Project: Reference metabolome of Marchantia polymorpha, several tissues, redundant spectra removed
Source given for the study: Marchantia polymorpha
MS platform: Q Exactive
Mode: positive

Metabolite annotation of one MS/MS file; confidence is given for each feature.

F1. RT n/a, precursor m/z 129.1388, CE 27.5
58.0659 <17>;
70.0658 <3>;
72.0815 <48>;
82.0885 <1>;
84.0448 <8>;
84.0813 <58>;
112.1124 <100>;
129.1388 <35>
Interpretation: Ion C7H17N2+, likely [M+H]+ of C7H16N2; structure open.
Possible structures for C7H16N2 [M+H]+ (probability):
3-pyrrolidin-1-ylpropan-1-amine, NCCCN1CCCC1 (0.23)
not listed (0.77)
Assigned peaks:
129.1388 = precursor
112.1124 = C7H14N+ loss of NH3
84.0813 = C5H10N+ loss of C2H7N
72.0815 = C4H10N+ loss of C3H7N
58.0659 = C3H8N+ loss of C4H9N

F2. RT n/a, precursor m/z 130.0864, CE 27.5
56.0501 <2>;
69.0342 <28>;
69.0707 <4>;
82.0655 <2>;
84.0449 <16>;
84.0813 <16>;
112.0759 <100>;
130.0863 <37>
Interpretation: Ion C6H12NO2+, likely [M+H]+ of C6H11NO2; structure open. Class: Pyrrolidines.
Possible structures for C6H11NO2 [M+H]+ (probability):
1-(2-Hydroxyethyl)pyrrolidin-2-one, O=C1CCCN1CCO (0.50)
not listed (0.50)
Assigned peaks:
130.0863 = precursor
112.0759 = C6H10NO+ loss of H2O
84.0813 = C5H10N+ loss of CH2O2
84.0449 = C4H6NO+ loss of C2H6O
69.0342 = C4H5O+ loss of C2H7NO

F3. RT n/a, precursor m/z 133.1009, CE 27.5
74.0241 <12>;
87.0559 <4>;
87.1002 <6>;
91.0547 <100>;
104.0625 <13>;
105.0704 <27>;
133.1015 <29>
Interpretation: The ion is C10H13+.
Assigned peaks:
133.1015 = precursor
105.0704 = C8H9+ loss of C2H4
104.0625 = C8H8+•
91.0547 = C7H7+ loss of C3H6

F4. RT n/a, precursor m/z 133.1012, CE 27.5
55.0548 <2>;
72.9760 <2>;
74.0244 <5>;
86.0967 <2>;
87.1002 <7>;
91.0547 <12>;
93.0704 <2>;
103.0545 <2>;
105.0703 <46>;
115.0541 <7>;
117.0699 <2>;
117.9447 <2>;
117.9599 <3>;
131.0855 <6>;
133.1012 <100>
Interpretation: The ion is C10H13+.
Assigned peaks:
133.1012 = precursor
117.0699 = C9H9+ loss of CH4
105.0703 = C8H9+ loss of C2H4
103.0545 = C8H7+ loss of C2H6
93.0704 = C7H9+ loss of C3H4
91.0547 = C7H7+ loss of C3H6
55.0548 = C4H7+ loss of C6H6

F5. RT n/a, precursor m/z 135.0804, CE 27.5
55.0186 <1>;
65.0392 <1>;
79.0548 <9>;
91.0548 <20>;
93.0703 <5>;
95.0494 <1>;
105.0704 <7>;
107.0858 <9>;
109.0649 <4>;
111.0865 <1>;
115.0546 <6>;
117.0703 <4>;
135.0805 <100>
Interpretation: The ion is C9H11O+.
Assigned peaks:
135.0805 = precursor
117.0703 = C9H9+ loss of H2O
109.0649 = C7H9O+ loss of C2H2
107.0858 = C8H11+ loss of CO
105.0704 = C8H9+ loss of CH2O
95.0494 = C6H7O+ loss of C3H4
93.0703 = C7H9+ loss of C2H2O
91.0548 = C7H7+ loss of C2H4O
79.0548 = C6H7+ loss of C3H4O
65.0392 = C5H5+ loss of C4H6O
55.0186 = C3H3O+ loss of C6H8

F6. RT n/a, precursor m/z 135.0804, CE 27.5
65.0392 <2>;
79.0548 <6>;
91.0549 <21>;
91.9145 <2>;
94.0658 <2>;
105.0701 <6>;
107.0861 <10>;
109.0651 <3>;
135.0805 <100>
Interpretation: The ion is C9H11O+. Class: Benzene and substituted derivatives.
Assigned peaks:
135.0805 = precursor
109.0651 = C7H9O+ loss of C2H2
107.0861 = C8H11+ loss of CO
105.0701 = C8H9+ loss of CH2O
91.0549 = C7H7+ loss of C2H4O
79.0548 = C6H7+ loss of C3H4O
65.0392 = C5H5+ loss of C4H6O

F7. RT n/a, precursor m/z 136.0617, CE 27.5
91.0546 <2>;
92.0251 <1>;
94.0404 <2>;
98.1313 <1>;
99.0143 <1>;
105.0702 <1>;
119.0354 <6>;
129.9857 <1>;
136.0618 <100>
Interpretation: The ion is C5H6N5+. Class: Imidazopyrimidines.
Assigned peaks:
136.0618 = precursor
119.0354 = C5H3N4+ loss of NH3
94.0404 = C4H4N3+ loss of CH2N2
92.0251 = C4H2N3+ loss of CH4N2

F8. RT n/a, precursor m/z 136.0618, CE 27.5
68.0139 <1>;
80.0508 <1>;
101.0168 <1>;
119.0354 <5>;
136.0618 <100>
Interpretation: The ion is C5H6N5+.
Assigned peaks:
136.0618 = precursor
119.0354 = C5H3N4+ loss of NH3

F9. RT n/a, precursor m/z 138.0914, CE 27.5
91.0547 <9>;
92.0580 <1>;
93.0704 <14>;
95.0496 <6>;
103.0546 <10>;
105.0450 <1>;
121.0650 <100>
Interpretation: The ion is C8H12NO+. Class: Benzene and substituted derivatives.
Assigned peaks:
121.0650 = C8H9O+ loss of NH3
103.0546 = C8H7+ loss of H2O + NH3
95.0496 = C6H7O+ loss of C2H5N
93.0704 = C7H9+ loss of CH3NO
91.0547 = C7H7+ loss of CH5NO

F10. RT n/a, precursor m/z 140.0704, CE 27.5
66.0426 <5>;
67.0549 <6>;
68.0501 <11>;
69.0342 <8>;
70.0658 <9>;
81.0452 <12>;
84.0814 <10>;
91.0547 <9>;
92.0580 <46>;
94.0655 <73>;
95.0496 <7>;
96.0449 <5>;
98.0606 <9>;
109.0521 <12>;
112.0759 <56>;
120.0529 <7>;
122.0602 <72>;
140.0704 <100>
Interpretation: The ion is C7H10NO2+.
Assigned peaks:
140.0704 = precursor
122.0602 = C7H8NO+ loss of H2O
112.0759 = C6H10NO+ loss of CO
109.0521 = C6H7NO+•
98.0606 = C5H8NO+ loss of C2H2O
96.0449 = C5H6NO+ loss of C2H4O
95.0496 = C6H7O+ loss of CH3NO
94.0655 = C6H8N+ loss of CH2O2
84.0814 = C5H10N+ loss of C2O2
70.0658 = C4H8N+ loss of C3H2O2
69.0342 = C4H5O+ loss of C3H5NO
68.0501 = C4H6N+ loss of C3H4O2
67.0549 = C5H7+ loss of C2H3NO2

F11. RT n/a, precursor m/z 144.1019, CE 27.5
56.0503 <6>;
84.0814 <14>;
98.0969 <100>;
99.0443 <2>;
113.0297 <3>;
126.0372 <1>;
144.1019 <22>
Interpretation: The ion is C7H14NO2+.
Assigned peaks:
144.1019 = precursor
98.0969 = C6H12N+ loss of CH2O2
84.0814 = C5H10N+ loss of C2H4O2
56.0503 = C3H6N+ loss of C4H8O2

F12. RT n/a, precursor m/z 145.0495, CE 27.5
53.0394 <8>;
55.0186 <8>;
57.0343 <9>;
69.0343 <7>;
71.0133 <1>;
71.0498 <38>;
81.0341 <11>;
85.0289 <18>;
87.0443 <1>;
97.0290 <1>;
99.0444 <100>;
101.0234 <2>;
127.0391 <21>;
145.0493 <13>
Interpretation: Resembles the [M+H-H2O]+ spectrum of Monomethyl glutaric acid (COC(=O)CCCC(=O)O, m/z 129.0546); the precursor differs by +O. That gives C6H9O4+. Reads as an extra oxygen (hydroxylated or oxidized form). The scaffold is a hypothesis.
Assigned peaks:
145.0493 = precursor
127.0391 = C6H7O3+ loss of H2O
101.0234 = C4H5O3+ loss of C2H4O
99.0444 = C5H7O2+ loss of CH2O2
97.0290 = C5H5O2+ loss of CH4O2
87.0443 = C4H7O2+ loss of C2H2O2
85.0289 = C4H5O2+ loss of C2H4O2
81.0341 = C5H5O+ loss of CH2O2 + H2O
71.0498 = C4H7O+ loss of C2H2O3
71.0133 = C3H3O2+ loss of C3H6O2
69.0343 = C4H5O+ loss of C2H4O3
57.0343 = C3H5O+ loss of C3H4O3
55.0186 = C3H3O+ loss of C3H6O3
53.0394 = C4H5+ loss of C2H4O4

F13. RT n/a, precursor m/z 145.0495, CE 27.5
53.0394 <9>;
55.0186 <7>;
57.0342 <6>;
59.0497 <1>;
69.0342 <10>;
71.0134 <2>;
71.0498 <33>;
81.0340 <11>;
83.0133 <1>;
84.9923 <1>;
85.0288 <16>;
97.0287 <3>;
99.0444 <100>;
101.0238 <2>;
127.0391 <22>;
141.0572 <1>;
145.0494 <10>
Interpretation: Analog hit: Monomethyl glutaric acid | COC(=O)CCCC(=O)O | [M+H-H2O]+ | delta +15.9949 | +O. That gives C6H9O4+. Likely change: an extra oxygen (hydroxylated or oxidized form). The formula is firmer than the structure.
Assigned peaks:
145.0494 = precursor
127.0391 = C6H7O3+ loss of H2O
101.0238 = C4H5O3+ loss of C2H4O
99.0444 = C5H7O2+ loss of CH2O2
97.0287 = C5H5O2+ loss of CH4O2
85.0288 = C4H5O2+ loss of C2H4O2
81.0340 = C5H5O+ loss of CH2O2 + H2O
71.0498 = C4H7O+ loss of C2H2O3
71.0134 = C3H3O2+ loss of C3H6O2
69.0342 = C4H5O+ loss of C2H4O3
57.0342 = C3H5O+ loss of C3H4O3
55.0186 = C3H3O+ loss of C3H6O3
53.0394 = C4H5+ loss of C2H4O4

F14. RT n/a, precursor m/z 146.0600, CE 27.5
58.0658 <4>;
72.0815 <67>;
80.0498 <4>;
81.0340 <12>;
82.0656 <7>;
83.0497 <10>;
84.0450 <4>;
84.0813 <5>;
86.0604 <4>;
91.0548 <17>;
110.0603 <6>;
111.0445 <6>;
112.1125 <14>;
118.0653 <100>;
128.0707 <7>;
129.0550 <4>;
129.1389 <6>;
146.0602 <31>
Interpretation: The ion is C9H8NO+. Class: Indoles and derivatives.
Assigned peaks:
146.0602 = precursor
118.0653 = C8H8N+ loss of CO
91.0548 = C7H7+ loss of C2HNO
81.0340 = C5H5O+ loss of C4H3N
80.0498 = C5H6N+ loss of C4H2O

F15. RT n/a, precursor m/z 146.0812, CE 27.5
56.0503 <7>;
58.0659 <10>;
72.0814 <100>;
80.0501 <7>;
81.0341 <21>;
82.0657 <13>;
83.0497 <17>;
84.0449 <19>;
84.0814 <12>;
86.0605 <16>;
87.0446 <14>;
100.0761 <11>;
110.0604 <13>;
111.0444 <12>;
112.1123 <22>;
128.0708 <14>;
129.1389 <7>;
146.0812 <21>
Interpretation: The ion is C6H12NO3+.
Assigned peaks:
146.0812 = precursor
128.0708 = C6H10NO2+ loss of H2O
111.0444 = C6H7O2+ loss of H2O + NH3
110.0604 = C6H8NO+ loss of 2 H2O
100.0761 = C5H10NO+ loss of CH2O2
87.0446 = C4H7O2+ loss of C2H5NO
86.0605 = C4H8NO+ loss of C2H4O2
84.0814 = C5H10N+ loss of CH2O3
84.0449 = C4H6NO+ loss of C2H6O2
83.0497 = C5H7O+ loss of CH5NO2
82.0657 = C5H8N+ loss of CH2O2 + H2O
81.0341 = C5H5O+ loss of CH7NO2
80.0501 = C5H6N+ loss of CH6O3
72.0814 = C4H10N+ loss of C2H2O3
58.0659 = C3H8N+ loss of C3H4O3
56.0503 = C3H6N+ loss of C3H6O3

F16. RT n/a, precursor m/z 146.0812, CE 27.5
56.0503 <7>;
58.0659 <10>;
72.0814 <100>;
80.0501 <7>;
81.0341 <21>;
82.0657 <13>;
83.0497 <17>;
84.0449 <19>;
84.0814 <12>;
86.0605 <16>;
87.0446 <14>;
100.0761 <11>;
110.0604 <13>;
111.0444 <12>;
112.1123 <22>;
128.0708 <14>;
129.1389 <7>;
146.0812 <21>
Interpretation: The ion is C6H12NO3+.
Assigned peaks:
146.0812 = precursor
128.0708 = C6H10NO2+ loss of H2O
111.0444 = C6H7O2+ loss of H2O + NH3
110.0604 = C6H8NO+ loss of 2 H2O
100.0761 = C5H10NO+ loss of CH2O2
87.0446 = C4H7O2+ loss of C2H5NO
86.0605 = C4H8NO+ loss of C2H4O2
84.0814 = C5H10N+ loss of CH2O3
84.0449 = C4H6NO+ loss of C2H6O2
83.0497 = C5H7O+ loss of CH5NO2
82.0657 = C5H8N+ loss of CH2O2 + H2O
81.0341 = C5H5O+ loss of CH7NO2
80.0501 = C5H6N+ loss of CH6O3
72.0814 = C4H10N+ loss of C2H2O3
58.0659 = C3H8N+ loss of C3H4O3
56.0503 = C3H6N+ loss of C3H6O3

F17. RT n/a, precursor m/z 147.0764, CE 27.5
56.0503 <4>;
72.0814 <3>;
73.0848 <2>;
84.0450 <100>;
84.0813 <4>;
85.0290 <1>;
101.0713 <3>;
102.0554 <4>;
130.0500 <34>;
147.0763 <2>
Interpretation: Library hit: Glutamine; C5H10N2O3; [M+H]+; N=C(O)CCC(N)C(=O)O.
Assigned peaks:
147.0763 = precursor
130.0500 = C5H8NO3+ loss of NH3
102.0554 = C4H8NO2+ loss of CH3NO
101.0713 = C4H9N2O+ loss of CH2O2
85.0290 = C4H5O2+ loss of CH6N2O
84.0450 = C4H6NO+ loss of CH5NO2
56.0503 = C3H6N+ loss of C2H5NO3

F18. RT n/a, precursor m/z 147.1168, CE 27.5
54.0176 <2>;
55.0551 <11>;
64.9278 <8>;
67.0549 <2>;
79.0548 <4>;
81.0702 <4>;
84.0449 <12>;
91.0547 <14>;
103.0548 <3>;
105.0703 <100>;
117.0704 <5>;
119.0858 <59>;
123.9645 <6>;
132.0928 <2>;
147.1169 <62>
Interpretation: The ion is C11H15+.
Assigned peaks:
147.1169 = precursor
119.0858 = C9H11+ loss of C2H4
117.0704 = C9H9+ loss of C2H6
105.0703 = C8H9+ loss of C3H6
91.0547 = C7H7+ loss of C4H8
79.0548 = C6H7+ loss of C5H8
55.0551 = C4H7+ loss of C7H8

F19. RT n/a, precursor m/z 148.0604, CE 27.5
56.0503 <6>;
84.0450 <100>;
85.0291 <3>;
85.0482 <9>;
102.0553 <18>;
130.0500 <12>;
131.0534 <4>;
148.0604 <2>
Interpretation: Putatively glutamic acid (C5H9NO4, [M+H]+): NC(CCC(=O)O)C(=O)O No standard was run, so an isomer is possible.
Assigned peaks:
148.0604 = precursor
130.0500 = C5H8NO3+ loss of H2O
102.0553 = C4H8NO2+ loss of CH2O2
85.0291 = C4H5O2+ loss of CH5NO2
84.0450 = C4H6NO+ loss of CH2O2 + H2O
56.0503 = C3H6N+ loss of C2H4O4

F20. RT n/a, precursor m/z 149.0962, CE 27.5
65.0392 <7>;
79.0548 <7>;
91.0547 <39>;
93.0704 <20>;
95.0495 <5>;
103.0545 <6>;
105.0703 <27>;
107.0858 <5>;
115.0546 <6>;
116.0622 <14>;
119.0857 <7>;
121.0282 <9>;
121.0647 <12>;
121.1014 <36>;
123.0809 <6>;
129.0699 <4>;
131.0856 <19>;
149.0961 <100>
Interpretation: The ion is C10H13O+.
Assigned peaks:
149.0961 = precursor
131.0856 = C10H11+ loss of H2O
123.0809 = C8H11O+ loss of C2H2
121.1014 = C9H13+ loss of CO
121.0647 = C8H9O+ loss of C2H4
119.0857 = C9H11+ loss of CH2O
116.0622 = C9H8+•
115.0546 = C9H7+ loss of CH6O
107.0858 = C8H11+ loss of C2H2O
105.0703 = C8H9+ loss of C2H4O
103.0545 = C8H7+ loss of C2H6O
95.0495 = C6H7O+ loss of C4H6
93.0704 = C7H9+ loss of C3H4O
91.0547 = C7H7+ loss of C3H6O
79.0548 = C6H7+ loss of C4H6O
65.0392 = C5H5+ loss of C5H8O

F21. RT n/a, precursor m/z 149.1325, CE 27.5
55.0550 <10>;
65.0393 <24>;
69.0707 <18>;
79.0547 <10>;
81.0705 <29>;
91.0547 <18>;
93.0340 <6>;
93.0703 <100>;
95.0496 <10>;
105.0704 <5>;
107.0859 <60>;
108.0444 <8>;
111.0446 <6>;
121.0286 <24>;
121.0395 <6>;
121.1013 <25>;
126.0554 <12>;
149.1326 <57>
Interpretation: The ion is C11H17+.
Assigned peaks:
149.1326 = precursor
121.1013 = C9H13+ loss of C2H4
107.0859 = C8H11+ loss of C3H6
105.0704 = C8H9+ loss of C3H8
93.0703 = C7H9+ loss of C4H8
91.0547 = C7H7+ loss of C4H10
81.0705 = C6H9+ loss of C5H8
79.0547 = C6H7+ loss of C5H10
69.0707 = C5H9+ loss of C6H8
65.0393 = C5H5+ loss of C6H12
55.0550 = C4H7+ loss of C7H10

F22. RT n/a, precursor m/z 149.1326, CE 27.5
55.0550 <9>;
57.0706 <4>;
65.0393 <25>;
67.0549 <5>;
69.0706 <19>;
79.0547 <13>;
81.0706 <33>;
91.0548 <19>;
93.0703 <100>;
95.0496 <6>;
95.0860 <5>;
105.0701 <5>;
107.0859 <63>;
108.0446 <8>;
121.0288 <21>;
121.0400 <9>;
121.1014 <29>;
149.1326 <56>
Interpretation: The ion is C11H17+.
Assigned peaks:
149.1326 = precursor
121.1014 = C9H13+ loss of C2H4
107.0859 = C8H11+ loss of C3H6
105.0701 = C8H9+ loss of C3H8
95.0860 = C7H11+ loss of C4H6
93.0703 = C7H9+ loss of C4H8
91.0548 = C7H7+ loss of C4H10
81.0706 = C6H9+ loss of C5H8
79.0547 = C6H7+ loss of C5H10
69.0706 = C5H9+ loss of C6H8
67.0549 = C5H7+ loss of C6H10
65.0393 = C5H5+ loss of C6H12
55.0550 = C4H7+ loss of C7H10

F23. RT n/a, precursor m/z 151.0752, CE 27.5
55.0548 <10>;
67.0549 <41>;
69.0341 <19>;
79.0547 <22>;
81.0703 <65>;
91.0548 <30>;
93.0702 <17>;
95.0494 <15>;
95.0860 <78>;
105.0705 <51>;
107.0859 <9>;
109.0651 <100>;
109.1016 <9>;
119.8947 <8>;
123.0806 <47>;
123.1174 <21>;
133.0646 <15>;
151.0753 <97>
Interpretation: The ion is C9H11O2+.
Assigned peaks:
151.0753 = precursor
133.0646 = C9H9O+ loss of H2O
123.0806 = C8H11O+ loss of CO
109.0651 = C7H9O+ loss of C2H2O
107.0859 = C8H11+ loss of CO2
105.0705 = C8H9+ loss of CH2O2
95.0860 = C7H11+ loss of C2O2
95.0494 = C6H7O+ loss of C3H4O
93.0702 = C7H9+ loss of C2H2O2
91.0548 = C7H7+ loss of C2H4O2
81.0703 = C6H9+ loss of C3H2O2
79.0547 = C6H7+ loss of C3H4O2
69.0341 = C4H5O+ loss of C5H6O
67.0549 = C5H7+ loss of C4H4O2
55.0548 = C4H7+ loss of C5H4O2

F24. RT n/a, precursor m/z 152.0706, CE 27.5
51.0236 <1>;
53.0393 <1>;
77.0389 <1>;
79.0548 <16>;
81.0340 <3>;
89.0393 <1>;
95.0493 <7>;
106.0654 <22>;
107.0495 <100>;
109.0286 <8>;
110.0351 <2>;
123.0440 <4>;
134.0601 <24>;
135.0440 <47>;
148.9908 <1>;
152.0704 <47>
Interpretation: Neutral formula C8H11NO3 ([M+H-H2O]+); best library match Norepinephrine, SMILES NCC(O)c1ccc(O)c(O)c1.
Assigned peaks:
152.0704 = precursor
135.0440 = C8H7O2+ loss of NH3
134.0601 = C8H8NO+ loss of H2O
123.0440 = C7H7O2+ loss of CH3N
109.0286 = C6H5O2+ loss of C2H5N
107.0495 = C7H7O+ loss of CH3NO
106.0654 = C7H8N+ loss of CH2O2
95.0493 = C6H7O+ loss of C2H3NO
89.0393 = C7H5+ loss of CH5NO2
81.0340 = C5H5O+ loss of C3H5NO
79.0548 = C6H7+ loss of C2H3NO2
77.0389 = C6H5+ loss of C2H5NO2

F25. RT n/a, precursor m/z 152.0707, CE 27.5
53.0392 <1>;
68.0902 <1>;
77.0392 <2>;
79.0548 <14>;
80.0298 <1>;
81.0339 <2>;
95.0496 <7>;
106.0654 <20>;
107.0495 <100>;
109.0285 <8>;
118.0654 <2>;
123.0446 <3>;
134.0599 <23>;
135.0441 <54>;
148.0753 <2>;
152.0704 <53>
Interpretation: Neutral formula C8H11NO3 ([M+H-H2O]+); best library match Norepinephrine, SMILES NCC(O)c1ccc(O)c(O)c1.
Assigned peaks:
152.0704 = precursor
135.0441 = C8H7O2+ loss of NH3
134.0599 = C8H8NO+ loss of H2O
123.0446 = C7H7O2+ loss of CH3N
109.0285 = C6H5O2+ loss of C2H5N
107.0495 = C7H7O+ loss of CH3NO
106.0654 = C7H8N+ loss of CH2O2
95.0496 = C6H7O+ loss of C2H3NO
81.0339 = C5H5O+ loss of C3H5NO
79.0548 = C6H7+ loss of C2H3NO2
77.0392 = C6H5+ loss of C2H5NO2

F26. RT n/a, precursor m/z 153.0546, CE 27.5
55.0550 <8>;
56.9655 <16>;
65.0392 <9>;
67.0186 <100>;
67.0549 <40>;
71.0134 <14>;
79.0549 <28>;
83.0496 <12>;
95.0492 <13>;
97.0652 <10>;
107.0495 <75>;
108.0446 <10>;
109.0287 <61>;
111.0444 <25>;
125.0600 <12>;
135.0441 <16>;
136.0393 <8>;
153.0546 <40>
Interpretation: The ion is C8H9O3+.
Assigned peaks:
153.0546 = precursor
135.0441 = C8H7O2+ loss of H2O
125.0600 = C7H9O2+ loss of CO
111.0444 = C6H7O2+ loss of C2H2O
109.0287 = C6H5O2+ loss of C2H4O
107.0495 = C7H7O+ loss of CH2O2
97.0652 = C6H9O+ loss of C2O2
95.0492 = C6H7O+ loss of C2H2O2
83.0496 = C5H7O+ loss of C3H2O2
79.0549 = C6H7+ loss of C2H2O3
71.0134 = C3H3O2+ loss of C5H6O
67.0549 = C5H7+ loss of C3H2O3
67.0186 = C4H3O+ loss of C4H6O2
65.0392 = C5H5+ loss of C3H4O3
55.0550 = C4H7+ loss of C4H2O3

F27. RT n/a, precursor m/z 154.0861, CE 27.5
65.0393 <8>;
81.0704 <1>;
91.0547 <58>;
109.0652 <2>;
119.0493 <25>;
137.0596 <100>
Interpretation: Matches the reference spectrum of Dopamine. Formula C8H11NO2, ion [M+H]+, structure NCCc1ccc(O)c(O)c1. No standard was run, so an isomer is possible. (Phenols).
Assigned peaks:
137.0596 = C8H9O2+ loss of NH3
119.0493 = C8H7O+ loss of H2O + NH3
109.0652 = C7H9O+ loss of CH3NO
91.0547 = C7H7+ benzyl/tropylium
81.0704 = C6H9+ loss of C2H3NO2

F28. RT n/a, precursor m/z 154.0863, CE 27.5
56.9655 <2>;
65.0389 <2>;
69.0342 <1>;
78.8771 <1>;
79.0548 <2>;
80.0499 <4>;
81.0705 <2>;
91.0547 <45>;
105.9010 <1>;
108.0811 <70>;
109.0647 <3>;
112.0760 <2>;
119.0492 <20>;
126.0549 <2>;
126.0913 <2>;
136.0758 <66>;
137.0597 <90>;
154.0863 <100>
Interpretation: The ion is C8H12NO2+.
Assigned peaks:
154.0863 = precursor
137.0597 = C8H9O2+ loss of NH3
136.0758 = C8H10NO+ loss of H2O
119.0492 = C8H7O+ loss of H2O + NH3
108.0811 = C7H10N+ loss of CH2O2
91.0547 = C7H7+ loss of CH5NO2
80.0499 = C5H6N+ loss of C3H6O2

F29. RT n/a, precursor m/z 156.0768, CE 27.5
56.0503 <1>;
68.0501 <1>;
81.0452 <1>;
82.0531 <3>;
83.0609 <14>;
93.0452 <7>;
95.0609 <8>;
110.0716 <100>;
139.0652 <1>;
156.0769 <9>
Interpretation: [M+H]+ of histidine (C6H9N3O2); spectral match. NC(Cc1cnc[nH]1)C(=O)O No standard was run, so an isomer is possible.
Assigned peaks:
156.0769 = precursor
110.0716 = C5H8N3+ histidine immonium
95.0609 = C5H7N2+ loss of CH3NO2
93.0452 = C5H5N2+ loss of CH5NO2
83.0609 = C4H7N2+ (piece *Cc1cnc[nH]1)
81.0452 = C4H5N2+ (piece *Cc1cnc[nH]1)
68.0501 = C4H6N+ loss of C2H4N2O2
56.0503 = C3H6N+
